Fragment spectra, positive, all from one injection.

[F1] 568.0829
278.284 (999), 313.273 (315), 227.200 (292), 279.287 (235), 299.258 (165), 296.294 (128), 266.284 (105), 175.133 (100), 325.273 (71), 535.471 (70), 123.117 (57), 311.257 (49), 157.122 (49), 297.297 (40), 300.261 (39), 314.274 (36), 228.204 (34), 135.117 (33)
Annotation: No confident match or formula. It comes off at 57.5 min.

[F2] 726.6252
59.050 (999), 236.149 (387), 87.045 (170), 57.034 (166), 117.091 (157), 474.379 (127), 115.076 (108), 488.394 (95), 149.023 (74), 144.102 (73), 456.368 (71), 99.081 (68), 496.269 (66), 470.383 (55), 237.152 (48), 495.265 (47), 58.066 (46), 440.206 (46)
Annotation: DGTS or DGTA betaine lipid; DGTS 33:0; C43H83NO7; [M+H]+. It comes off at 56.1 min.
Peak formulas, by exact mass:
57.034: C3H5O+
58.066: C3H8N+
59.050: C3H7O+
87.045: C4H7O2+
99.081: C6H11O+
115.076: C6H11O2+
117.091: C6H13O2+
144.102: C7H14NO2+
149.023: C8H5O3+

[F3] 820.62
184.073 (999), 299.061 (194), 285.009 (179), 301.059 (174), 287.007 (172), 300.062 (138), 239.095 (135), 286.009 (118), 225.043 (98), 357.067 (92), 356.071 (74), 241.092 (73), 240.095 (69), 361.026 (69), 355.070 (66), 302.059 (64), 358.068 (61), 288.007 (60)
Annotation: ether phosphatidylcholine; PC O-40:6; C48H86NO7P; [M+H]+. It comes off at 60.0 min.
Peak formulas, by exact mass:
184.073: C5H15NO4P+
239.095: C15H13NO2+•
302.059: C15H13NO4P+

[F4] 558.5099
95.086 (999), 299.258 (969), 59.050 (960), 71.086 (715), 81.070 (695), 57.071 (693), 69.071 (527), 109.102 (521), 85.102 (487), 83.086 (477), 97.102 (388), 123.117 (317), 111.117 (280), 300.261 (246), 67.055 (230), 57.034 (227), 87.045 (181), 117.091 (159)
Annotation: diacylglycerol; DG 15:0_15:0; C33H64O5; [M+NH4]+. It comes off at 57.9 min.
Peak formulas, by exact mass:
57.034: C3H5O+
57.071: C4H9+
59.050: C3H7O+
67.055: C5H7+
69.071: C5H9+
71.086: C5H11+
81.070: C6H9+
83.086: C6H11+
85.102: C6H13+
87.045: C4H7O2+
95.086: C7H11+
97.102: C7H13+
109.102: C8H13+
111.117: C8H15+
117.091: C6H13O2+
123.117: C9H15+

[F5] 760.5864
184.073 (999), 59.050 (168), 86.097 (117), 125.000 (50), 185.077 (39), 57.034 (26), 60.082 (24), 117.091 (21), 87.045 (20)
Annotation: PC 34:1, C42H82NO8P, [M+H]+; phosphatidylcholine by its class-specific fragments. It comes off at 57.0 min.
Peak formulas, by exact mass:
59.050: C3H7O+
86.097: C5H12N+
125.000: C2H6O4P+
184.073: C5H15NO4P+

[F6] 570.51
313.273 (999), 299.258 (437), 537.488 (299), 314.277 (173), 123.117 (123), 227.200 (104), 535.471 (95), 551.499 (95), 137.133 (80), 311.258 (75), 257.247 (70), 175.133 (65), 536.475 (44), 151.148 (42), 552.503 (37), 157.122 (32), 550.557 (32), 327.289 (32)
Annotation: DG 31:1, C34H64O5, [M+NH4]+; diacylglycerol by its class-specific fragments. It comes off at 58.6 min.
Peak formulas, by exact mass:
123.117: C9H15+
137.133: C10H17+
151.148: C11H19+

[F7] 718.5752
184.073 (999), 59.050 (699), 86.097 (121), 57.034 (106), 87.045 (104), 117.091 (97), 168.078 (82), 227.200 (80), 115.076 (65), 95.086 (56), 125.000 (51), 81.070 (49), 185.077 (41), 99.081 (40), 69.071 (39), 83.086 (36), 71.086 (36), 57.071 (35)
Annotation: Level 3: PC O-32:1 | C40H80NO7P | [M+H]+. It comes off at 56.1 min.
Peak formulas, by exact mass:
57.034: C3H5O+
59.050: C3H7O+
81.070: C6H9+
86.097: C5H12N+
87.045: C4H7O2+
95.086: C7H11+
99.081: C6H11O+
115.076: C6H11O2+
117.091: C6H13O2+
125.000: C2H6O4P+
168.078: C5H15NO3P+
184.073: C5H15NO4P+

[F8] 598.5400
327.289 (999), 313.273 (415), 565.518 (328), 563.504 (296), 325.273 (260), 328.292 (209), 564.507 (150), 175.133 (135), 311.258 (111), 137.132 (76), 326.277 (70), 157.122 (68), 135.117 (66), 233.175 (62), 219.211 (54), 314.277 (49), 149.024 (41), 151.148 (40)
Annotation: Lipid: DG 33:1 (C36H68O5, [M+NH4]+). It comes off at 60.3 min.
Peak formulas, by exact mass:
135.117: C10H15+
137.132: C10H17+
151.148: C11H19+
157.122: C9H17O2+
219.211: C16H27+

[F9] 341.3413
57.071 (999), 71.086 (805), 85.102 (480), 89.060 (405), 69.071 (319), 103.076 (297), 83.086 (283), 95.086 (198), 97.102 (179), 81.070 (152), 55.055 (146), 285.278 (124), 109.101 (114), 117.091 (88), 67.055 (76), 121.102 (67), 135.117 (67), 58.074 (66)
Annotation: Formula C22H44O2, ion [M+H]+. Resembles behenic-acid (CCCCCCCCCCCCCCCCCCCCCC(=O)O) but not peak for peak; possibly an isomer. Chain, branch and double-bond positions are not determined. Compound class: Lipids and lipid-like molecules > Fatty Acyls. It comes off at 57.3 min.
Peak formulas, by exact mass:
55.055: C4H7+
57.071: C4H9+
67.055: C5H7+
69.071: C5H9+
71.086: C5H11+
81.070: C6H9+
83.086: C6H11+
85.102: C6H13+
95.086: C7H11+
97.102: C7H13+
103.076: C5H11O2+
109.101: C8H13+
117.091: C6H13O2+
121.102: C9H13+
135.117: C10H15+

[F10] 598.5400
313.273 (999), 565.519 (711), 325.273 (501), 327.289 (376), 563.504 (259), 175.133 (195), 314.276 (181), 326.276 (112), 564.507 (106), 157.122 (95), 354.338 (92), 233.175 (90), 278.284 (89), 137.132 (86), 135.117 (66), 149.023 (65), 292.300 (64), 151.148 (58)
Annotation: Level 3: DG 16:0_17:1 | C36H68O5 | [M+NH4]+. It comes off at 59.0 min.
Peak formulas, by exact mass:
135.117: C10H15+
137.132: C10H17+
151.148: C11H19+
157.122: C9H17O2+
354.338: C22H44NO2+

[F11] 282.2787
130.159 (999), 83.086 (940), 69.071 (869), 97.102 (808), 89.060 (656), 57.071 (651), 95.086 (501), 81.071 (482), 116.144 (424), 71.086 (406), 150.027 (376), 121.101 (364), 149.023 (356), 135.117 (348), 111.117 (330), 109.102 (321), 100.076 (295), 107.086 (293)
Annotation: Ion C18H36NO+; neutral C18H35NO, RDBE 2; structure open. It comes off at 68.8 min.
Peak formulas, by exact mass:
57.071: C4H9+
69.071: C5H9+
71.086: C5H11+
81.071: C6H9+
83.086: C6H11+ (C12H25NO lost)
95.086: C7H11+ (C11H25NO lost)
97.102: C7H13+ (C11H23NO lost)
100.076: C5H10NO+ (C13H26 lost)
107.086: C8H11+ (C10H25NO lost)
109.102: C8H13+ (C10H23NO lost)
111.117: C8H15+ (C10H21NO lost)
116.144: C7H18N+ (C11H18O lost)
121.101: C9H13+ (C9H23NO lost)
130.159: C8H20N+ (C10H16O lost)
135.117: C10H15+ (C8H21NO lost)

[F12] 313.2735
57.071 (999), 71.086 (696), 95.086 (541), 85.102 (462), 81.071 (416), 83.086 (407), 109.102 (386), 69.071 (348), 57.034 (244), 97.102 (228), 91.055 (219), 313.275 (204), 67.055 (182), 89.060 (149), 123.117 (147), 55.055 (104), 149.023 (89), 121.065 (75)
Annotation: Not annotated. It comes off at 57.3 min.

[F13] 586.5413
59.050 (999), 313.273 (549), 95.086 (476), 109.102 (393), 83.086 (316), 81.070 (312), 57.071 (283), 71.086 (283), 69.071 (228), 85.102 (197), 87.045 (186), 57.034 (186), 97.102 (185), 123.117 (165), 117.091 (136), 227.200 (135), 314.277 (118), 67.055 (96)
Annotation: Level 3: DG 16:0_16:0 | C35H68O5 | [M+NH4]+. It comes off at 57.9 min.
Peak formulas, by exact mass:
57.034: C3H5O+
57.071: C4H9+
59.050: C3H7O+
67.055: C5H7+
69.071: C5H9+
71.086: C5H11+
81.070: C6H9+
83.086: C6H11+
85.102: C6H13+
87.045: C4H7O2+
95.086: C7H11+
97.102: C7H13+
109.102: C8H13+
117.091: C6H13O2+
123.117: C9H15+

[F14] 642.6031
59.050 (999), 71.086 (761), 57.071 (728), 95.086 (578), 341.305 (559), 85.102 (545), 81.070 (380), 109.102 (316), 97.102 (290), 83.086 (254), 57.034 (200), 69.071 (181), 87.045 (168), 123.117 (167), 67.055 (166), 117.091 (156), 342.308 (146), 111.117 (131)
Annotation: Level 3: DG 18:0_18:0 | C39H76O5 | [M+NH4]+. It comes off at 65.0 min.
Peak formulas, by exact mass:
57.034: C3H5O+
57.071: C4H9+
59.050: C3H7O+
67.055: C5H7+
69.071: C5H9+
71.086: C5H11+
81.070: C6H9+
83.086: C6H11+
85.102: C6H13+
87.045: C4H7O2+
95.086: C7H11+
97.102: C7H13+
109.102: C8H13+
111.117: C8H15+
117.091: C6H13O2+
123.117: C9H15+

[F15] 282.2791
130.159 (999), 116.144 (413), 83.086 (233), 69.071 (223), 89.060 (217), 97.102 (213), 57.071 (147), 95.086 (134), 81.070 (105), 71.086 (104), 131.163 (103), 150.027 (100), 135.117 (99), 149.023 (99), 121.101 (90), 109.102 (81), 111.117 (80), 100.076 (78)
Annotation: Level 4: C18H35NO | [M+H]+. It comes off at 66.7 min.
Peak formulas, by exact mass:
57.071: C4H9+
69.071: C5H9+
71.086: C5H11+
81.070: C6H9+
83.086: C6H11+ (C12H25NO lost)
95.086: C7H11+ (C11H25NO lost)
97.102: C7H13+ (C11H23NO lost)
100.076: C5H10NO+ (C13H26 lost)
109.102: C8H13+ (C10H23NO lost)
111.117: C8H15+ (C10H21NO lost)
116.144: C7H18N+ (C11H18O lost)
121.101: C9H13+ (C9H23NO lost)
130.159: C8H20N+ (C10H16O lost)
135.117: C10H15+ (C8H21NO lost)

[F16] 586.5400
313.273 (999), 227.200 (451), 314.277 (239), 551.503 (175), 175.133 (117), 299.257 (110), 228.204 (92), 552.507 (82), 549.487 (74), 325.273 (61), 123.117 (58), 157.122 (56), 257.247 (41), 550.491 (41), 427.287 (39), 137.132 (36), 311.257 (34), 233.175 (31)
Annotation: Head-group and chain ions give diacylglycerol: DG 16:0_16:0, C35H68O5, [M+NH4]+. It comes off at 57.5 min.
Peak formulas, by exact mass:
123.117: C9H15+
157.122: C9H17O2+

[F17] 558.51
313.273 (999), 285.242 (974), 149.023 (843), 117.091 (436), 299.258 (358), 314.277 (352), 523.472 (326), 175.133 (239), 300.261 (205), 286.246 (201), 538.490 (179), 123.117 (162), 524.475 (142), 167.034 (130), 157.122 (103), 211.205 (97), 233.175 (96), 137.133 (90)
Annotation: Fragments are those of a diacylglycerol. Mass fits DG 14:0_16:0, C33H64O5, as [M+NH4]+. The spectrum gives chain length, not branching or attachment site. It comes off at 59.1 min.
Peak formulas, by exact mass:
117.091: C6H13O2+
123.117: C9H15+
137.133: C10H17+
157.122: C9H17O2+

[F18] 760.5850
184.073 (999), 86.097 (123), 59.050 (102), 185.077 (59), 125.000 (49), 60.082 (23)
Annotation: phosphatidylcholine; PC 34:1; C42H82NO8P; [M+H]+. It comes off at 55.1 min.
Peak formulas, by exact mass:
59.050: C3H7O+
86.097: C5H12N+
125.000: C2H6O4P+
184.073: C5H15NO4P+

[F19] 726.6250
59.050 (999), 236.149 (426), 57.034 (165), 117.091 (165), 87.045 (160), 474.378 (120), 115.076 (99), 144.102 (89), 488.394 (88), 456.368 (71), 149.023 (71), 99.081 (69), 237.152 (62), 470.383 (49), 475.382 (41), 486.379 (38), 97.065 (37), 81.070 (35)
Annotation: Lipid: DGTS 33:0 (C43H83NO7, [M+H]+). It comes off at 56.4 min.
Peak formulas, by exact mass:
57.034: C3H5O+
59.050: C3H7O+
87.045: C4H7O2+
99.081: C6H11O+
115.076: C6H11O2+
117.091: C6H13O2+
144.102: C7H14NO2+
149.023: C8H5O3+

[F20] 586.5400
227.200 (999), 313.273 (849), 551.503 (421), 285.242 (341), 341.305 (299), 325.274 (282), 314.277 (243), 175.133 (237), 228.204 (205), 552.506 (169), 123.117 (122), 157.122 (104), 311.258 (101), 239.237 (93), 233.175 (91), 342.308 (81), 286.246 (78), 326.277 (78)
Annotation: diacylglycerol; DG 32:0; C35H68O5; [M+NH4]+. It comes off at 62.4 min.
Peak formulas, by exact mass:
123.117: C9H15+
157.122: C9H17O2+

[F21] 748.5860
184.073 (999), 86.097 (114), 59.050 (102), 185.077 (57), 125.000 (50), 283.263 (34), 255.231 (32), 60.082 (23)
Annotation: PC 33:0, C41H82NO8P, [M+H]+; phosphatidylcholine by its class-specific fragments. It comes off at 56.6 min.
Peak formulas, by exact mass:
59.050: C3H7O+
86.097: C5H12N+
125.000: C2H6O4P+
184.073: C5H15NO4P+

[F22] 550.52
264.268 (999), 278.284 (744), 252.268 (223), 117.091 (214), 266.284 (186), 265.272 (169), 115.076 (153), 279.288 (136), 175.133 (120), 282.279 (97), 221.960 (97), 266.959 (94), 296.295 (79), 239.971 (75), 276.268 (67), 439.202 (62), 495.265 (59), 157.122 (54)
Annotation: Level 3: Cer 35:2;O2 | C35H67NO3 | [M+H]+. It comes off at 55.3 min.
Peak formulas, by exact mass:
115.076: C6H11O2+
117.091: C6H13O2+
157.122: C9H17O2+

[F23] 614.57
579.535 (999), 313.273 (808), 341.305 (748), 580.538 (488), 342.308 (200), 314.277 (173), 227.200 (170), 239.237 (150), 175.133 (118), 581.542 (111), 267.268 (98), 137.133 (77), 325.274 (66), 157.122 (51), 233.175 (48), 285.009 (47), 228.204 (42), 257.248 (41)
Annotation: [M+NH4]+ of DG 16:0_18:0, C37H72O5 (rule-based lipid annotation). It comes off at 64.5 min.
Peak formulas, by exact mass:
137.133: C10H17+
157.122: C9H17O2+

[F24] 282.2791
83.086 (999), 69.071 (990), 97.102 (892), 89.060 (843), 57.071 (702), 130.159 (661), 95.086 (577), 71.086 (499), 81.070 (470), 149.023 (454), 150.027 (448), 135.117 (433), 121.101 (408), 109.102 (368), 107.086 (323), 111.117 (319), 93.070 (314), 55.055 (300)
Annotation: FA 18:1 amide, C18H35NO, [M+H]+ (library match). Compound class: fatty acid amide. It comes off at 69.4 min.
Peak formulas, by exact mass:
55.055: C4H7+
57.071: C4H9+
69.071: C5H9+
71.086: C5H11+
81.070: C6H9+
83.086: C6H11+ (C12H25NO lost)
93.070: C7H9+ (C11H27NO lost)
95.086: C7H11+ (C11H25NO lost)
97.102: C7H13+ (C11H23NO lost)
107.086: C8H11+ (C10H25NO lost)
109.102: C8H13+ (C10H23NO lost)
111.117: C8H15+ (C10H21NO lost)
121.101: C9H13+ (C9H23NO lost)
135.117: C10H15+ (C8H21NO lost)

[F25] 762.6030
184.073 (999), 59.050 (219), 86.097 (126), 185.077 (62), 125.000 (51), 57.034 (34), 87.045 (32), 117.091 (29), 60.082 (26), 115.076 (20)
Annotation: Level 3: PC 34:0 | C42H84NO8P | [M+H]+. It comes off at 56.6 min.
Peak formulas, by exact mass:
59.050: C3H7O+
86.097: C5H12N+
125.000: C2H6O4P+
184.073: C5H15NO4P+

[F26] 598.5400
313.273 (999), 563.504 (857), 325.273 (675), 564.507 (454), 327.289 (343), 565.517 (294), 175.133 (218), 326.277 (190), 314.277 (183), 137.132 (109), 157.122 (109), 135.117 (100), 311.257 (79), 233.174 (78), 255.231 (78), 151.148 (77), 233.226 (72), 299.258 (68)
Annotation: Lipid: DG 16:0_17:1 (C36H68O5, [M+NH4]+). It comes off at 59.6 min.
Peak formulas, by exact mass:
135.117: C10H15+
137.132: C10H17+
151.148: C11H19+
157.122: C9H17O2+

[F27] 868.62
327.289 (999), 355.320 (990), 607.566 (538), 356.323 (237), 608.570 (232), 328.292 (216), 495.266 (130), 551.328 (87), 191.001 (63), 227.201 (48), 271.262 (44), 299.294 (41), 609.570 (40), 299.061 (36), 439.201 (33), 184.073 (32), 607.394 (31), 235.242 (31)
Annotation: sulfoquinovosyldiacylglycerol; SQDG 17:0_19:0; C45H86O12S; [M+NH4]+. It comes off at 55.9 min.
Peak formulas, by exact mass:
495.266: C23H43O9S+
551.328: C27H51O9S+

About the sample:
Species: Theonella swinhoei
Acquired on: Q Exactive
Study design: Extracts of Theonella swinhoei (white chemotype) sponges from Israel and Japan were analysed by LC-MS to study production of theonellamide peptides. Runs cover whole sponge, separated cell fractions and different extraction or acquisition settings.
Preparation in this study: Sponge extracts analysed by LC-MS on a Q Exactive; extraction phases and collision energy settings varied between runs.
Project: Theonella swinhoei (white chemotype)
